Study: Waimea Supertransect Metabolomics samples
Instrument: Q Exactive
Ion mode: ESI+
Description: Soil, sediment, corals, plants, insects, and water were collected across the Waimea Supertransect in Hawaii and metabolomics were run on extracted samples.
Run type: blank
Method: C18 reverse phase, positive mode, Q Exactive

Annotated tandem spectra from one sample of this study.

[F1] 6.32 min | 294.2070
[277.181, 23],
[221.118, 999] C13H17O3+ (loss of C4H11N),
[219.138, 17],
[203.107, 408],
[184.889, 18],
[179.107, 94] C11H15O2+,
[175.112, 96] C12H15O+,
[165.055, 179] C9H9O3+,
[163.076, 13],
[161.096, 391] C11H13O+,
[137.060, 10]
ID: Ion formula C17H28NO3+; adduct and structure open. Class: Benzene and substituted derivatives. (p = 1.00)

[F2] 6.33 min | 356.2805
[320.256, 656],
[308.955, 18],
[308.922, 16],
[233.191, 15],
[227.128, 999] C12H19O4+,
[209.117, 37],
[183.103, 29],
[165.091, 496] C10H13O2+,
[147.080, 41] C10H11O+,
[139.076, 53] C8H11O2+,
[133.086, 182],
[121.065, 681] C8H9O+,
[119.050, 10],
[103.055, 18],
[95.050, 37],
[93.071, 92] C7H9+,
[91.055, 22],
[90.977, 13],
[89.060, 251],
[77.040, 10]
ID: Ion C20H38NO4+, likely [M+NH4]+ of C20H34O4; structure open. Class: Benzene and substituted derivatives. (p = 0.96).
Possible structures for C20H34O4 [M+NH4]+ (probability): CC(C)(C)CC(C)(C)c1ccc(OCCOCCOCCO)cc1: 49% | not listed: 51%

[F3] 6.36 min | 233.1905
[233.190, 999] precursor,
[177.128, 32] C12H17O+ (loss of C4H8),
[163.112, 145] C11H15O+ (loss of C5H10),
[162.104, 184] C11H14O+•,
[149.133, 14] C11H17+ (loss of C5H8O),
[147.081, 35] C10H11O+ (loss of C6H14),
[145.101, 15] C11H13+ (loss of C5H12O),
[137.097, 11] C9H13O+ (loss of C7H12),
[135.117, 21] C10H15+ (loss of C6H10O),
[135.081, 62] C9H11O+ (loss of C7H14),
[123.079, 11],
[121.065, 14] C8H9O+,
[119.085, 16] C9H11+,
[107.086, 10] C8H11+,
[93.071, 11] C7H9+,
[80.065, 9]
ID: Ion formula C16H25O+; adduct and structure open. (p = 1.00)

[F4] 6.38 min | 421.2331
[421.233, 999] precursor,
[414.428, 7],
[392.879, 6],
[377.082, 5],
[321.144, 314] C12H27NaO6P+,
[226.951, 8],
[221.055, 121] C6H15NaO5P+,
[216.923, 11],
[203.045, 52] C6H13NaO4P+,
[158.964, 8],
[152.130, 5],
[146.982, 317] C2H5NaO4P+,
[141.089, 18] C6H14NaO2+,
[129.074, 5],
[109.043, 5],
[90.977, 14],
[80.948, 17],
[80.039, 5]
ID: Ion C18H39NaO7P+, likely [M+Na]+ of C18H39O7P; structure open. Class: Organic phosphoric acids and derivatives. (p = 1.00).
Possible structures for C18H39O7P [M+Na]+ (probability): Tri(butoxyethyl)phosphate, CCCCOCCOP(=O)(OCCOCCCC)OCCOCCCC: 17% | not listed: 83%

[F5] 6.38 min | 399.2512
[399.251, 62] precursor,
[299.162, 370] C12H28O6P+ (piece *OP(=O)(OCCOCCCC)OCCOCCCC),
[243.100, 29] C8H20O6P+,
[225.089, 25] C8H18O5P+,
[199.073, 999] C6H16O5P+,
[143.011, 176] C2H8O5P+,
[125.000, 64] C2H6O4P+,
[101.097, 254] C6H13O+ (piece *CCOCCCC),
[98.985, 171] H4O4P+,
[83.086, 245] C6H11+
ID: Putatively Tri(butoxyethyl)phosphate (C18H39O7P, [M+H]+): CCCCOCCOP(=O)(OCCOCCCC)OCCOCCCC. Compound class: Organic acids and derivatives > Organic phosphoric acids and derivatives.

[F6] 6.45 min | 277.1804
[277.180, 913] precursor,
[235.170, 999] C15H23O2+ (loss of C2H2O),
[219.138, 31],
[179.107, 121] C11H15O2+ (loss of C6H10O),
[177.128, 17],
[163.076, 38],
[161.097, 13],
[105.034, 42] C7H5O+
ID: Ion formula C17H25O3+; adduct and structure open. (p = 0.99)

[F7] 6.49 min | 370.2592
[289.179, 13],
[183.138, 21],
[177.091, 14],
[168.138, 55] C10H18NO+,
[151.112, 185] C10H15O+,
[137.096, 20],
[136.112, 153],
[125.097, 45] C8H13O+,
[124.087, 10],
[121.101, 19],
[121.065, 60] C8H9O+,
[119.086, 999] C9H11+,
[93.070, 62] C7H9+,
[91.055, 138] C7H7+
ID: Ion formula C20H36NO5+; adduct and structure open. (p = 0.97)

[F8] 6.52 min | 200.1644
[176.972, 60],
[168.139, 94] C10H18NO+ (loss of CH4O),
[158.961, 227],
[153.956, 102],
[151.112, 51] C10H15O+ (loss of CH7NO),
[146.962, 221],
[138.128, 65] C9H16N+ (loss of C2H6O2),
[136.112, 823] C9H14N+ (loss of C2H8O2),
[135.946, 275],
[133.102, 50] C10H13+ (loss of CH9NO2),
[128.951, 739],
[125.962, 46],
[125.097, 39],
[119.086, 999] C9H11+ (loss of C2H11NO2),
[117.960, 110],
[116.975, 32],
[109.102, 36],
[107.951, 100],
[96.961, 30],
[95.086, 36],
[93.070, 549] C7H9+,
[91.055, 306] C7H7+,
[90.977, 53],
[90.949, 40],
[89.941, 36],
[88.969, 168],
[81.071, 66] C6H9+
ID: Ion formula C11H22NO2+; adduct and structure open. (p = 0.91)

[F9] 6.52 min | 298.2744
[298.275, 362] precursor,
[281.248, 299] C18H33O2+ (loss of NH3),
[280.265, 73] C18H34NO+ (loss of H2O),
[263.237, 420] C18H31O+ (loss of H2O + NH3),
[253.252, 145],
[245.227, 453] C18H29+ (loss of 2 H2O + NH3),
[235.242, 138] C17H31+ (loss of CH5NO2),
[179.180, 74] C13H23+,
[175.148, 126],
[165.165, 72] C12H21+,
[165.128, 81],
[163.149, 76] C12H19+,
[161.133, 143] C12H17+,
[155.143, 602] C10H19O+,
[151.113, 78] C10H15O+,
[149.133, 95] C11H17+,
[147.117, 181] C11H15+,
[137.133, 234] C10H17+,
[137.097, 77] C9H13O+,
[135.118, 82] C10H15+,
[133.101, 156] C10H13+,
[123.117, 250] C9H15+,
[121.102, 187] C9H13+,
[119.086, 104] C9H11+,
[111.117, 219] C8H15+,
[111.081, 67] C7H11O+,
[109.102, 550] C8H13+,
[107.086, 89] C8H11+,
[105.071, 84] C8H9+,
[97.102, 525] C7H13+,
[95.086, 999] C7H11+,
[93.071, 141] C7H9+,
[91.055, 77] C7H7+,
[85.102, 293] C6H13+,
[83.086, 566] C6H11+,
[81.071, 868] C6H9+
ID: Ion formula C18H36NO2+; adduct and structure open. Class: Fatty Acyls. (p = 1.00)

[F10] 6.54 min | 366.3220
[349.295, 356] C19H41O5+ (loss of NH3),
[331.284, 36],
[308.927, 12],
[291.254, 28],
[273.243, 137] C16H33O3+ (loss of C3H11NO2),
[229.216, 77],
[226.217, 17],
[209.138, 52] C9H21O5+,
[191.128, 58] C9H19O4+,
[185.190, 88] C12H25O+,
[175.133, 34],
[156.103, 35],
[151.097, 28],
[147.102, 30],
[141.164, 121] C10H21+,
[135.102, 26],
[133.086, 299],
[131.107, 15],
[131.071, 13],
[129.091, 16],
[117.091, 79] C6H13O2+,
[107.071, 31],
[103.076, 68] C5H11O2+,
[99.117, 104] C7H15+,
[97.102, 46] C7H13+,
[89.060, 852],
[87.081, 35],
[87.045, 85] C4H7O2+,
[85.102, 999] C6H13+,
[83.086, 115] C6H11+
ID: Ion C19H44NO5+, likely [M+NH4]+ of C19H40O5; structure open. (p = 0.99)

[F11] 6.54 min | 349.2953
[349.298, 72] precursor,
[291.258, 15],
[273.244, 36],
[229.217, 22],
[191.129, 29],
[191.104, 16],
[185.191, 55] C12H25O+,
[175.133, 21],
[151.097, 30],
[147.102, 19],
[141.164, 85] C10H21+,
[135.103, 17],
[133.086, 242],
[131.107, 18],
[131.071, 26],
[129.092, 14],
[117.091, 79] C6H13O2+,
[115.076, 13],
[107.071, 24],
[103.076, 62] C5H11O2+,
[99.117, 82] C7H15+,
[97.102, 38],
[89.060, 913],
[87.081, 36],
[87.045, 106] C4H7O2+,
[85.102, 999] C6H13+,
[85.065, 13],
[83.086, 113] C6H11+
ID: Ion formula C19H41O5+; adduct and structure open. (p = 1.00)

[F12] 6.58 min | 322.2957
[305.269, 86] C17H37O4+ (loss of NH3),
[287.258, 48] C17H35O3+ (loss of H2O + NH3),
[229.216, 115] C14H29O2+ (loss of C3H11NO2),
[165.112, 21],
[147.102, 57] C7H15O3+,
[141.164, 13],
[131.107, 120] C7H15O2+,
[129.091, 11],
[107.071, 18],
[103.076, 14],
[99.117, 18],
[97.102, 23],
[89.060, 999],
[87.081, 14],
[87.045, 67] C4H7O2+,
[85.102, 319] C6H13+,
[83.086, 63] C6H11+
ID: Ion C17H40NO4+, likely [M+NH4]+ of C17H36O4; structure open. Class: Organooxygen compounds. (p = 0.99).
Possible structures for C17H36O4 [M+NH4]+ (probability): CCCCCCCCCCOCCOCCOCC(C)O (in silico): 16% | not listed: 84%

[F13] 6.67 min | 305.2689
[243.232, 17],
[231.120, 15],
[217.105, 24],
[203.090, 17],
[189.074, 15],
[151.097, 13],
[141.164, 33],
[107.071, 43] C4H11O3+,
[103.076, 108] C5H11O2+,
[99.117, 45] C7H15+,
[97.102, 25],
[89.060, 200],
[87.081, 76] C5H11O+,
[85.102, 999] C6H13+,
[83.086, 48] C6H11+
ID: Ion C17H37O4+, likely [M+H]+ of C17H36O4; structure open. (p = 0.99).
Possible structures for C17H36O4 [M+H]+ (probability): 2-[2-(2-undecoxyethoxy)ethoxy]ethanol, CCCCCCCCCCCOCCOCCOCCO: 7% | CCCCCCCCCCOCCOCC(C)OCCO (in silico): 4% | not listed: 89%

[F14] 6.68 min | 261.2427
[195.775, 15],
[141.165, 20],
[103.076, 149] C5H11O2+,
[99.117, 51] C7H15+,
[89.060, 25],
[87.081, 112] C5H11O+,
[85.102, 999] C6H13+,
[83.086, 29]
ID: Ion C15H33O3+, likely [M+H]+ of C15H32O3; structure open. (p = 0.89).
Possible structures for C15H32O3 [M+H]+ (probability): CCCCCCCCCCOCCOCC(C)O (in silico): 12% | not listed: 88%

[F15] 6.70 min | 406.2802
[371.252, 18],
[278.955, 18],
[259.154, 279] C13H23O5+,
[185.081, 783] C9H13O4+,
[184.888, 21],
[171.097, 15],
[157.014, 54] C6H5O5+,
[151.112, 24],
[139.003, 35],
[137.097, 18],
[133.101, 36],
[129.019, 999] C5H5O4+,
[111.008, 50] C5H3O3+,
[95.094, 15],
[93.071, 26],
[81.071, 17]
ID: Ion C20H40NO7+, likely [M+NH4]+ of C20H36O7; structure open. Class: Carboxylic acids and derivatives. (p = 0.99).
Possible structures for C20H36O7 [M+NH4]+ (probability): CCCCCCOC(=O)C(O)(CC(=O)OCCCC)CC(=O)OCCCC: 28% | CCCCCCOC(=O)CC(O)(CC(=O)OCCCC)C(=O)OCCCC (in silico): 15% | tributyl 2-ethoxypropane-1,2,3-tricarboxylate, CCCCOC(=O)CC(CC(=O)OCCCC)(OCC)C(=O)OCCCC: 4% | not listed: 53%

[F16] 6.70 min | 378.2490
[259.154, 133] C13H23O5+,
[213.076, 10],
[185.081, 652] C9H13O4+,
[157.013, 66] C6H5O5+,
[139.003, 44],
[129.019, 999] C5H5O4+,
[111.008, 54] C5H3O3+
ID: Putatively Tributyl citrate (C18H32O7, [M+NH4]+): CCCCOC(=O)CC(O)(CC(=O)OCCCC)C(=O)OCCCC

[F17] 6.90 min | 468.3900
[451.363, 75],
[442.815, 30],
[308.990, 35],
[308.959, 59],
[308.919, 26],
[299.115, 32],
[273.243, 61],
[229.217, 276] C14H29O2+,
[213.885, 28],
[185.190, 41] C12H25O+,
[184.888, 31],
[177.112, 42],
[175.134, 37],
[141.164, 64] C10H21+,
[133.102, 30],
[133.086, 80],
[131.107, 112] C7H15O2+,
[117.091, 28],
[103.076, 26],
[99.117, 68] C7H15+,
[97.102, 38],
[93.071, 31],
[89.060, 999],
[87.081, 31],
[87.045, 62] C4H7O2+,
[85.102, 480] C6H13+,
[83.086, 57] C6H11+
ID: Ion C24H54NO7+, likely [M+NH4]+ of C24H50O7; structure open. Class: Organooxygen compounds. (p = 0.98)

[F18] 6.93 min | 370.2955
[308.946, 34],
[308.913, 34],
[244.813, 27],
[227.128, 999] C12H19O4+,
[220.829, 22],
[209.118, 40],
[184.891, 34],
[183.102, 21],
[166.815, 21],
[165.091, 591] C10H13O2+,
[156.103, 25],
[147.081, 37],
[139.076, 65] C8H11O2+,
[133.086, 172],
[124.088, 73],
[121.065, 802] C8H9O+,
[109.092, 22],
[95.050, 44] C6H7O+,
[93.071, 138] C7H9+,
[89.060, 311],
[85.102, 240] C6H13+
ID: Ion C21H40NO4+, likely [M+NH4]+ of C21H36O4; structure open. Class: Phenol ethers. (p = 0.99).
Possible structures for C21H36O4 [M+NH4]+ (probability): CCCCCCC(C)(C)c1ccc(OCCOCCOCCO)cc1: 29% | not listed: 71%
